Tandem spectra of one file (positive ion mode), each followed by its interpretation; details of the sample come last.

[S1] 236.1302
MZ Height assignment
120.081 100 C8H10N+
103.054 29 C8H7+
166.086 17 C9H12NO2+ loss of C4H6O
93.070 9 C7H9+
121.084 8
120.046 5
105.045 4
Best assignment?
[M+H]+ of C13H17NO3. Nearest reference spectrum Phe-C4:0, CCCC(=O)NC(Cc1ccccc1)C(=O)O; the fit is partial, so an isomer is as likely. tR 3.5 min.

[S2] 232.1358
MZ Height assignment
94.065 100 C6H8N+
120.044 84 C7H6NO+
105.044 65
92.049 38 C6H6N+
104.048 28 C7H6N+
83.085 23 C6H11+
93.070 21 C7H9+
111.081 20 C7H11O+
204.138 17 C13H18NO+ loss of CO
186.128 16 C13H16N+ loss of CH2O2
Best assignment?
Composition C14H18NO2+; not identified further. (p = 1.00). tR 2.9 min.

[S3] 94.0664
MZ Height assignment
94.066 100 precursor
50.015 80 C4H2+•
77.038 63 C6H5+ loss of NH3
91.052 44
51.023 36 C4H3+ loss of C2H5N
74.013 21
66.040 14
65.038 10 C5H5+ loss of CH3N
Which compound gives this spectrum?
Composition C6H8N+; not identified further. May be an in-source fragment. (p = 1.00). tR 3.0 min.

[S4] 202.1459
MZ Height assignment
86.096 100 C5H12N+
94.065 74 C6H8N+
93.057 48 C6H7N+•
120.044 46
105.044 41
113.963 37
132.101 30 C6H14NO2+ loss of C4H6O
160.040 26
72.936 23
71.049 19 C4H7O+
What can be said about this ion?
C10H20NO3+; most likely C10H19NO3 as [M+H]+. No structure assigned. (p = 0.93). tR 3.1 min.

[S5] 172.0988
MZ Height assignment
83.086 100 C6H11+ loss of C2H3NO3
93.069 88 C7H9+ loss of CH5NO3
111.081 70 C7H11O+ loss of CH3NO2
55.054 69 C4H7+
91.054 65 C7H7+ loss of CH7NO3
126.090 59
95.085 55 C7H11+ loss of CH3NO3
121.066 55
105.045 51
102.093 49
What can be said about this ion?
Composition C8H14NO3+; not identified further. (p = 0.95). tR 2.9 min.

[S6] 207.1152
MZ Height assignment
179.117 100 C10H15N2O+ loss of CO
70.064 74 C4H8N+
154.073 54 C7H10N2O2+•
162.091 45 C10H12NO+ loss of CH3NO
82.066 28 C5H8N+
183.147 28
138.127 24
98.059 20 C5H8NO+
207.117 17
155.154 16
Identity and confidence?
C11H15N2O2+; most likely C11H14N2O2 as [M+H]+. No structure assigned. (p = 0.71). tR 2.5 min.

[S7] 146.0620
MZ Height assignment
118.065 100 C8H8N+ loss of CO
91.054 38 C7H7+ loss of C2HNO
117.057 21 C8H7N+•
89.038 18 C7H5+ loss of C2H3NO
65.038 15 C5H5+ loss of C4H3NO
119.070 12
146.059 8 precursor
90.045 8
92.058 5
63.023 4
Which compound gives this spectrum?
Composition C9H8NO+; not identified further. (p = 1.00). tR 3.0 min.

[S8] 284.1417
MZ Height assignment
130.065 100 C9H8N+
267.113 32 C16H15N2O2+ loss of NH3
245.130 25
167.062 21
120.079 16
206.088 11
103.052 9
253.100 8
140.052 8
185.068 7
What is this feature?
C16H18N3O2+; most likely C16H17N3O2 as [M+H]+. No structure assigned. (p = 0.99). tR 2.7 min.

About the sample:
MS platform: Xevo G2 Q-Tof
Treatment: SAHA (HDAC inhibitor)
Run type: medium control
Data set: Stachybotrys at
Keywords: spirolactans
Accession: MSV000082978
